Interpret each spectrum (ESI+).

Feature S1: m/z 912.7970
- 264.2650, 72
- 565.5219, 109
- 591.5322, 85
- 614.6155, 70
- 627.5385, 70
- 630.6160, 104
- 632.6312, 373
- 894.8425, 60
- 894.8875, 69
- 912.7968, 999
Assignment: The ion is C58H106NO6+. RT = 10.5 min.
Peaks:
m/z 591.5322 C38H71O4+
m/z 627.5385 C41H71O4+
m/z 630.6160 C42H80NO2+
m/z 632.6312 C42H82NO2+
m/z 912.7968 C58H106NO6+ precursor

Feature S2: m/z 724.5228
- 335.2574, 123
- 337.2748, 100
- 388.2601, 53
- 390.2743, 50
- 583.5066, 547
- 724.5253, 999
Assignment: The ion is C41H75NO7P+. RT = 6.4 min.
Peaks:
m/z 335.2574 C21H35O3+
m/z 337.2748 C21H37O3+
m/z 388.2601 C20H39NO4P+
m/z 583.5066 C39H67O3+ loss of C2H8NO4P
m/z 724.5253 C41H75NO7P+ precursor

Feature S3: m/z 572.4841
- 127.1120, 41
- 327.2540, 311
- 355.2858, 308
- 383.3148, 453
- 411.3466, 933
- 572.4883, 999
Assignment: [M+NH4]+ of TG 30:0, C33H62O6 (rule-based lipid annotation). RT = 7.2 min.
Peaks:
m/z 127.1120 C8H15O+
m/z 327.2540 C19H35O4+
m/z 355.2858 C21H39O4+
m/z 383.3148 C23H43O4+ loss of C10H23NO2
m/z 411.3466 C25H47O4+ loss of C8H19NO2
m/z 572.4883 C33H66NO6+ precursor

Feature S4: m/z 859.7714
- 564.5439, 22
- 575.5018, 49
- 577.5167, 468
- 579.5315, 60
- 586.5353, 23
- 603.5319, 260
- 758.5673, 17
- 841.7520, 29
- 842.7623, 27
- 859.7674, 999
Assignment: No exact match. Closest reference: TG 52:2 ([M+NH4]+ 876.8015), shifted by -17.0265 (-H3N). That gives C55H103O6+. The link is tentative. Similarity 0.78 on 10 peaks. RT = 10.6 min.
Peaks:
m/z 575.5018 C37H67O4+
m/z 577.5167 C37H69O4+
m/z 579.5315 C37H71O4+
m/z 603.5319 C39H71O4+
m/z 859.7674 C55H103O6+ precursor

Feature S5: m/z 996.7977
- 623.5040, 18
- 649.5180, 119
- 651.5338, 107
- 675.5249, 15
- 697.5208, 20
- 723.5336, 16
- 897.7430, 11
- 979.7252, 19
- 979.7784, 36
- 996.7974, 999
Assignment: [M+NH4]+ of TG 62:12, C65H102O6 (rule-based lipid annotation). RT = 10.1 min.
Peaks:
m/z 623.5040 C41H67O4+
m/z 649.5180 C43H69O4+
m/z 651.5338 C43H71O4+
m/z 675.5249 C44H69NO4+•
m/z 697.5208 C47H69O4+
m/z 723.5336 C49H71O4+
m/z 897.7430 C64H97O2+ loss of CH9NO4
m/z 979.7784 C65H103O6+ loss of NH3
m/z 996.7974 C65H106NO6+ precursor

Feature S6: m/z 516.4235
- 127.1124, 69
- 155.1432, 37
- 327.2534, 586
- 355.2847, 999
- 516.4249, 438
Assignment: C29H58NO6+; most likely C29H54O6 as [M+NH4]+. No structure assigned. RT = 5.8 min.
Peaks:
m/z 127.1124 C8H15O+
m/z 327.2534 C19H35O4+ loss of C10H23NO2
m/z 355.2847 C21H39O4+ loss of C8H19NO2
m/z 516.4249 C29H58NO6+ precursor

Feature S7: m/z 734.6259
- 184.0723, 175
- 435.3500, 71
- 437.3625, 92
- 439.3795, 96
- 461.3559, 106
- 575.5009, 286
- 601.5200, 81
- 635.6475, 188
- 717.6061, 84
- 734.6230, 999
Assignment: Formula only (level 4): ion C45H84NO6+; adduct uncertain. RT = 9.0 min.
Peaks:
m/z 184.0723 C9H12O4+•
m/z 437.3625 C27H49O4+
m/z 439.3795 C27H51O4+
m/z 575.5009 C37H67O4+ loss of C8H17NO2
m/z 601.5200 C39H69O4+ loss of C6H15NO2
m/z 717.6061 C45H81O6+ loss of NH3
m/z 734.6230 C45H84NO6+ precursor

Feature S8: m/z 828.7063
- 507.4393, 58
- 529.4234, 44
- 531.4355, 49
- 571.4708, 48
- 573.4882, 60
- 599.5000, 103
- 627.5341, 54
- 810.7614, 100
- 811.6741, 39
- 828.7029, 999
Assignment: triacylglycerol; TG 49:5; C52H90O6; [M+NH4]+. RT = 9.6 min.
Peaks:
m/z 507.4393 C32H59O4+
m/z 529.4234 C34H57O4+
m/z 571.4708 C37H63O4+
m/z 573.4882 C37H65O4+
m/z 599.5000 C39H67O4+
m/z 627.5341 C41H71O4+
m/z 828.7029 C52H94NO6+ precursor

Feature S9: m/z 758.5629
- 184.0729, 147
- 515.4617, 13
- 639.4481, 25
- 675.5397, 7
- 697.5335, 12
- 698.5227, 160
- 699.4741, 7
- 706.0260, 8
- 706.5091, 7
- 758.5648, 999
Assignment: [M+H]+ of PC 34:2, C42H80NO8P. RT = 5.1 min.
Peaks:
m/z 184.0729 C5H15NO4P+
m/z 698.5227 C40H75O7P+•
m/z 758.5648 C42H81NO8P+ precursor

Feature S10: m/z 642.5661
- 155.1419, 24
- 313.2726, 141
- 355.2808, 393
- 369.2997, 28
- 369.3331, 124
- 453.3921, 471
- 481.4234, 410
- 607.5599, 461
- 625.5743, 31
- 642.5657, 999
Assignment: triacylglycerol; TG 35:0; C38H72O6; [M+NH4]+. RT = 8.5 min.
Peaks:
m/z 313.2726 C19H37O3+
m/z 369.2997 C22H41O4+
m/z 453.3921 C28H53O4+ loss of C10H23NO2
m/z 481.4234 C30H57O4+ loss of C8H19NO2
m/z 642.5657 C38H76NO6+ precursor

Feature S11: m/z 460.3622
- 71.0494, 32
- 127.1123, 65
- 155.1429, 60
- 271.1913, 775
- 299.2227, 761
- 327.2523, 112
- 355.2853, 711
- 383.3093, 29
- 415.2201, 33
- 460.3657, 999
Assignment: C25H50NO6+; most likely C25H46O6 as [M+NH4]+. No structure assigned. RT = 4.3 min.
Peaks:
m/z 71.0494 C4H7O+
m/z 127.1123 C8H15O+
m/z 155.1429 C10H19O+
m/z 271.1913 C15H27O4+ loss of C10H23NO2
m/z 299.2227 C17H31O4+ loss of C8H19NO2
m/z 327.2523 C19H35O4+ loss of C6H15NO2
m/z 355.2853 C21H39O4+ loss of C4H11NO2
m/z 460.3657 C25H50NO6+ precursor

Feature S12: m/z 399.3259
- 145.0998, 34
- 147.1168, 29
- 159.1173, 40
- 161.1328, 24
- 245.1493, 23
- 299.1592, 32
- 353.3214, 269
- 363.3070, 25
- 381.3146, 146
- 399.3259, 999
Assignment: Ion formula probably C27H43O2+. RT = 3.1 min.
Peaks:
m/z 147.1168 C11H15+
m/z 159.1173 C12H15+
m/z 161.1328 C12H17+
m/z 353.3214 C26H41+ loss of CH2O2
m/z 363.3070 C27H39+ loss of 2 H2O
m/z 381.3146 C27H41O+ loss of H2O
m/z 399.3259 C27H43O2+ precursor

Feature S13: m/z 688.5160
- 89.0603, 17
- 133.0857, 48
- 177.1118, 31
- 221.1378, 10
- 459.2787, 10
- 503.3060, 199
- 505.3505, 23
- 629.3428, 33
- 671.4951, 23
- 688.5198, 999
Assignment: C34H74NO12+; most likely C34H70O12 as [M+NH4]+. No structure assigned. RT = 1.5 min.
Structure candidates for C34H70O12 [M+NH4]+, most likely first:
CCCCCCCCCCCCOCCOCCOCCOCCOCCOCCOCCOCCOCCOCCOCCO: 0.15
CCCCCCCCCCC(C)OCCOCCOCCOCCOCCOCCOCCOCCOCCOCCOCCO (in silico): 0.05
none of these: 0.80
Peaks:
m/z 89.0603 C4H9O2+
m/z 133.0857 C6H13O3+
m/z 177.1118 C8H17O4+
m/z 221.1378 C10H21O5+
m/z 459.2787 C20H43O11+
m/z 503.3060 C22H47O12+ loss of C12H27N
m/z 671.4951 C34H71O12+ loss of NH3
m/z 688.5198 C34H74NO12+ precursor

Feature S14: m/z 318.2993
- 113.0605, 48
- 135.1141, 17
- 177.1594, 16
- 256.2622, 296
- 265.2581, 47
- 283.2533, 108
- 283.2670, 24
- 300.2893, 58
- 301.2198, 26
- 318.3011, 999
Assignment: The ion is C18H40NO3+. RT = 1.0 min.
Structure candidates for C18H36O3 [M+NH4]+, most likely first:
8-hydroxyoctadecanoic acid, CCCCCCCCCCC(O)CCCCCCC(=O)O: 0.07
11-Hydroxystearic acid, CCCCCCCC(O)CCCCCCCCCC(=O)O: 0.04
17-hydroxy stearic acid, CC(O)CCCCCCCCCCCCCCCC(=O)O: 0.04
none of these: 0.85
Peaks:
m/z 113.0605 C6H9O2+
m/z 256.2622 C16H34NO+ loss of C2H6O2
m/z 300.2893 C18H38NO2+ loss of H2O
m/z 318.3011 C18H40NO3+ precursor

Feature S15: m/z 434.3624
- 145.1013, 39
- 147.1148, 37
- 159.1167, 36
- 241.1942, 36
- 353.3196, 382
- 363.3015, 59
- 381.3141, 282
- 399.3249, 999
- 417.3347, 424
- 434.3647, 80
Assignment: C27H48NO3+; most likely C27H44O3 as [M+NH4]+. No structure assigned. Class: Steroids and steroid derivatives. RT = 3.1 min.
Peaks:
m/z 353.3196 C26H41+ loss of CH7NO3
m/z 381.3141 C27H41O+ loss of 2 H2O + NH3
m/z 399.3249 C27H43O2+ loss of H2O + NH3
m/z 417.3347 C27H45O3+ loss of NH3
m/z 434.3647 C27H48NO3+ precursor

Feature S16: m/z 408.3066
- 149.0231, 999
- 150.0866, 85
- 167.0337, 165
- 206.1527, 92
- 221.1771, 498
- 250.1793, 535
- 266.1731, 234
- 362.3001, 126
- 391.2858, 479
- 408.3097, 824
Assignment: The ion is C24H42NO4+. RT = 3.2 min.
Peaks:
m/z 149.0231 C8H5O3+
m/z 167.0337 C8H7O4+
m/z 206.1527 C13H20NO+
m/z 221.1771 C14H23NO+•
m/z 250.1793 C15H24NO2+ loss of C9H18O2
m/z 391.2858 C24H39O4+ loss of NH3
m/z 408.3097 C24H42NO4+ precursor

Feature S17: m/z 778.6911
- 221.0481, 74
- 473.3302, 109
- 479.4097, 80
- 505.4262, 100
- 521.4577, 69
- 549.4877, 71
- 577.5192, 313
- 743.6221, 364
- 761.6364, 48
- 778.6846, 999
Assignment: The ion is best explained as C48H92NO6+. RT = 9.7 min.
Peaks:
m/z 479.4097 C30H55O4+
m/z 505.4262 C32H57O4+
m/z 521.4577 C33H61O4+
m/z 549.4877 C35H65O4+
m/z 577.5192 C37H69O4+
m/z 778.6846 C48H92NO6+ precursor

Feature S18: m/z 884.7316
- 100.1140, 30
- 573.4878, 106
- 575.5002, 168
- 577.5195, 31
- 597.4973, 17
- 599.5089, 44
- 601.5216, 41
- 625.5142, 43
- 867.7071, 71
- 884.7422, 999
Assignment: The ion is C55H98NO7+. RT = 9.5 min.
Peaks:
m/z 573.4878 C37H65O4+
m/z 575.5002 C37H67O4+
m/z 577.5195 C37H69O4+
m/z 601.5216 C39H69O4+
m/z 867.7071 C55H95O7+ loss of NH3
m/z 884.7422 C55H98NO7+ precursor

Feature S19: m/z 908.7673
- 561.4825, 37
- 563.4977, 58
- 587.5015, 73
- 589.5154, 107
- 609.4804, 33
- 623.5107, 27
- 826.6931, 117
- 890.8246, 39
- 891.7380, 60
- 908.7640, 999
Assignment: The ion is C58H102NO6+. RT = 10.1 min.
Peaks:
m/z 587.5015 C38H67O4+
m/z 589.5154 C38H69O4+
m/z 623.5107 C37H69NO6+•
m/z 826.6931 C52H92NO6+ loss of C6H10
m/z 891.7380 C58H99O6+ loss of NH3
m/z 908.7640 C58H102NO6+ precursor

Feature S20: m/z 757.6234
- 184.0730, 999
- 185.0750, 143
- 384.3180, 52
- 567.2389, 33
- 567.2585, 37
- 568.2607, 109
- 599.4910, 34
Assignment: Lipid: SM 38:2;O2 (C43H85N2O6P, [M+H]+). RT = 6.3 min.
Peaks:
m/z 184.0730 C5H15NO4P+

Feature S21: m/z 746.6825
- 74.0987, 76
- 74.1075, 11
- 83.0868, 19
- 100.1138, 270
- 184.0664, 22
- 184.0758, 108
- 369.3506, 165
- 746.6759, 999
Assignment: The ion is best explained as C51H88NO2+. RT = 10.5 min.
Peaks:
m/z 184.0758 C12H10NO+
m/z 369.3506 C27H45+
m/z 746.6759 C51H88NO2+ precursor

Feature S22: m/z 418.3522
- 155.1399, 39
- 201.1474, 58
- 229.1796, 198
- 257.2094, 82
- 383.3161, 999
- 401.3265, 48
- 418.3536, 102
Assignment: C23H48NO5+; most likely C23H44O5 as [M+NH4]+. No structure assigned. RT = 3.7 min.
Peaks:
m/z 201.1474 C11H21O3+
m/z 229.1796 C13H25O3+ loss of C10H23NO2
m/z 383.3161 C23H43O4+ loss of H2O + NH3
m/z 401.3265 C23H45O5+ loss of NH3
m/z 418.3536 C23H48NO5+ precursor

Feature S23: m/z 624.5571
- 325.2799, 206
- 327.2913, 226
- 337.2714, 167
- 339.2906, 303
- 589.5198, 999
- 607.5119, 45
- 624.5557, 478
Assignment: Fragments are those of a diacylglycerol. Mass fits DG 35:2, C38H70O5, as [M+NH4]+. Sum composition; the individual chains are not resolved. RT = 7.8 min.
Peaks:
m/z 327.2913 C20H39O3+
m/z 339.2906 C21H39O3+
m/z 589.5198 C38H69O4+ loss of H2O + NH3
m/z 624.5557 C38H74NO5+ precursor

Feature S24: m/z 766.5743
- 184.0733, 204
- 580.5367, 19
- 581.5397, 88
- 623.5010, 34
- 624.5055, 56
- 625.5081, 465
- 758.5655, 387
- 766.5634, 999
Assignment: The ion is C44H81NO7P+. RT = 6.2 min.
Peaks:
m/z 184.0733 C5H15NO4P+

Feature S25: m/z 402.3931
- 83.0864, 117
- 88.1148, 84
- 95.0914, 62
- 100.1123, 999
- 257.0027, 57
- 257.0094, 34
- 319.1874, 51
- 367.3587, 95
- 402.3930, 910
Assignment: The ion is C24H52NO3+. RT = 2.8 min.
Peaks:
m/z 83.0864 C6H11+
m/z 100.1123 C6H14N+
m/z 367.3587 C24H47O2+ loss of H2O + NH3
m/z 402.3930 C24H52NO3+ precursor

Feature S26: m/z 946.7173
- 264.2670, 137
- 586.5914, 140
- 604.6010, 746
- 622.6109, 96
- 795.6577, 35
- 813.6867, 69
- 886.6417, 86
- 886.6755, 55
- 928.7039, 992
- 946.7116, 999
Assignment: C52H99NO13, [M+H]+: Hex2Cer 18:1;O2/22:0 or an isomer (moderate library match). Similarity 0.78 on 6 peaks. RT = 7.6 min.
Peaks:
m/z 264.2670 C18H34N+
m/z 586.5914 C40H76NO+
m/z 604.6010 C40H78NO2+
m/z 622.6109 C40H80NO3+
m/z 928.7039 C52H98NO12+ loss of H2O
m/z 946.7116 C52H100NO13+ precursor

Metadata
Organism or sample type: Homo sapiens
Material: plasma
Clinical group: healthy control
Treatment: rest
Method: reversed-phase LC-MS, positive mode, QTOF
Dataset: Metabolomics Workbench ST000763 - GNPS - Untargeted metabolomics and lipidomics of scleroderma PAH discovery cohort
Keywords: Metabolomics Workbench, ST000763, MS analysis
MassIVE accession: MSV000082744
